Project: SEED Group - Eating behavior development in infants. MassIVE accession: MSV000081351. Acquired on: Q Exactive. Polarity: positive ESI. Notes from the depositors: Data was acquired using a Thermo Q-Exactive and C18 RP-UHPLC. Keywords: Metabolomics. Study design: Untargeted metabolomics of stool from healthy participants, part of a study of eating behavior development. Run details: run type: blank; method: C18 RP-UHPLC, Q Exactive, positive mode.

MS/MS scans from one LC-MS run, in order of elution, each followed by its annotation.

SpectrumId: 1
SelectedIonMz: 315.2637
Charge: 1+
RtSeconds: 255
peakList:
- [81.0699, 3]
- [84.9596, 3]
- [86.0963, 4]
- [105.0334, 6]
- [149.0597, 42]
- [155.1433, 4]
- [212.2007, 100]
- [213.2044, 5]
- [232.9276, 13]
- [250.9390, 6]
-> The ion is C17H35N2O3+.
Candidates for C17H34N2O3 [M+H]+, with the chance of each: 2-[3-(decanoylamino)propyl-dimethylazaniumyl]acetate, CCCCCCCCCC(=O)NCCC[N+](C)(C)CC(=O)[O-] (53%); not listed (47%)

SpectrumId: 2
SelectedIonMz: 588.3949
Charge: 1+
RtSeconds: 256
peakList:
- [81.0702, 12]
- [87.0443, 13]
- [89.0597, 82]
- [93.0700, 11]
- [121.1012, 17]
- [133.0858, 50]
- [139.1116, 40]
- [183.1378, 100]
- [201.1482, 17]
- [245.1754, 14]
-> Fragments: 183.1378 C11H19O2+, 139.1116 C9H15O+, 133.0858 C6H13O3+, 89.0597 C4H9O2+. Ion C27H58NO12+, likely [M+NH4]+ of C27H54O12; structure open.

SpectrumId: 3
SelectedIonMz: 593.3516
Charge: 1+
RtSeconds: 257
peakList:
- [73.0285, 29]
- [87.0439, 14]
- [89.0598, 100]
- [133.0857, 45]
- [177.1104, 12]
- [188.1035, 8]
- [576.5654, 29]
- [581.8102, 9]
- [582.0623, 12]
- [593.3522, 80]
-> Ion C27H54NaO12+, likely [M+Na]+ of C27H54O12; structure open. This ion alone may not settle the call.

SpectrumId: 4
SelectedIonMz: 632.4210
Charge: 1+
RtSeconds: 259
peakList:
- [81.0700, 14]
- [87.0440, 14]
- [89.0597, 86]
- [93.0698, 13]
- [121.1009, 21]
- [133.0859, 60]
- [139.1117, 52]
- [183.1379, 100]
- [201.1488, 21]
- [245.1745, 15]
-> Fragments: 201.1488 C11H21O3+, 183.1379 C11H19O2+, 139.1117 C9H15O+, 133.0859 C6H13O3+, 121.1009 C9H13+, 89.0597 C4H9O2+. Ion C29H62NO13+, likely [M+NH4]+ of C29H58O13; structure open.

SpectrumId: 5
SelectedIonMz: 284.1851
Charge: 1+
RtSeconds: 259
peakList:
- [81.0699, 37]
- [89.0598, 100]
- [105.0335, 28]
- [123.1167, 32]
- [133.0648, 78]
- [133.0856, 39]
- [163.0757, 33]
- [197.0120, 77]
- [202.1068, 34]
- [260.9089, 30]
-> The ion is C15H26NO4+.

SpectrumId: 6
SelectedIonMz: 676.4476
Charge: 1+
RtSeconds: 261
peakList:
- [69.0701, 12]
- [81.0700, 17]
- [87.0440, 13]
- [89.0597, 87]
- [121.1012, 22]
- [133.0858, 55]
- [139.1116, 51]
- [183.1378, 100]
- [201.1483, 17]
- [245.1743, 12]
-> Assigned ions: 183.1378 C11H19O2+, 89.0597 C4H9O2+. Ion C31H66NO14+, likely [M+NH4]+ of C31H62O14; structure open.

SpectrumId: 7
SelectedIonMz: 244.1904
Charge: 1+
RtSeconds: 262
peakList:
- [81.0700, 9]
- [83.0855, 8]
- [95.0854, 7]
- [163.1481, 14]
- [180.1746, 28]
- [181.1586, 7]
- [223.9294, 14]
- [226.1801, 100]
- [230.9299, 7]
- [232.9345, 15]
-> Assigned ions: 226.1801 C13H24NO2+, 180.1746 C12H22N+, 163.1481 C12H19+, 81.0700 C6H9+. Ion C13H26NO3+, likely [M+H]+ of C13H25NO3; structure open. Class: Fatty Acyls.
Candidates for C13H25NO3 [M+H]+, with the chance of each: 13-amino-13-oxotridecanoic acid, NC(=O)CCCCCCCCCCCC(=O)O (in silico) (21%); not listed (79%)

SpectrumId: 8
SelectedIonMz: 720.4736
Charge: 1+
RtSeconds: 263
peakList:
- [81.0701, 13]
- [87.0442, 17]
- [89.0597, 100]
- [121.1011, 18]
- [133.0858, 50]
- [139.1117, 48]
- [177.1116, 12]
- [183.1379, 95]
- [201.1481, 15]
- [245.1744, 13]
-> Fragment formulas: 183.1379 C11H19O2+, 139.1117 C9H15O+, 133.0858 C6H13O3+, 121.1011 C9H13+, 89.0597 C4H9O2+, 87.0442 C4H7O2+. Ion C33H70NO15+, likely [M+NH4]+ of C33H66O15; structure open.

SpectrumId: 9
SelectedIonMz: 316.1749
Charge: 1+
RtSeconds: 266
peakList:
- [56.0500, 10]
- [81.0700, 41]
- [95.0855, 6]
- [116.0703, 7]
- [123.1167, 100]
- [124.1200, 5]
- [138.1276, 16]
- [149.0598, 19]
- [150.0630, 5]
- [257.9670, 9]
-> The ion is C15H26NO6+.

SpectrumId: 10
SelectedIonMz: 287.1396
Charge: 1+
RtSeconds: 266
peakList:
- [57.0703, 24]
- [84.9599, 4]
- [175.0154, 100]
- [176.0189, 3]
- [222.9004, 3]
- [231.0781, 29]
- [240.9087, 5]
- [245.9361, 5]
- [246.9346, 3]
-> Ion C14H24O4P+, likely [M+H]+ of C14H23O4P; structure open.
Candidates for C14H23O4P [M+H]+, with the chance of each: (2,4-ditert-butylphenyl) dihydrogen phosphate, CC(C)(C)c1ccc(OP(=O)(O)O)c(C(C)(C)C)c1 (30%); (3,5-ditert-butylphenyl) dihydrogen phosphate, CC(C)(C)c1cc(OP(=O)(O)O)cc(C(C)(C)C)c1 (20%); not listed (50%)

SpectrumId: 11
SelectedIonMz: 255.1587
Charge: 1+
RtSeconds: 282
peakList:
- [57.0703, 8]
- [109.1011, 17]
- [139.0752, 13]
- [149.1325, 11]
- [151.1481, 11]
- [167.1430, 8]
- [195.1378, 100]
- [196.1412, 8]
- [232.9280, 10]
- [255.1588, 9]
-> Main product ions: 195.1378 C12H19O2+, 151.1481 C11H19+, 149.1325 C11H17+, 139.0752 C8H11O2+, 109.1011 C8H13+, 57.0703 C4H9+. Ion C14H23O4+, likely [M+H]+ of C14H22O4; structure open.

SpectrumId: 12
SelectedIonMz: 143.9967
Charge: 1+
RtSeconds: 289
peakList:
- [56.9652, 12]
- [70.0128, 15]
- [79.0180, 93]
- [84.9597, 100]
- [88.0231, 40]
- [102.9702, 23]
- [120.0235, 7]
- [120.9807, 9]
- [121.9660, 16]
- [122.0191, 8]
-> No annotation.
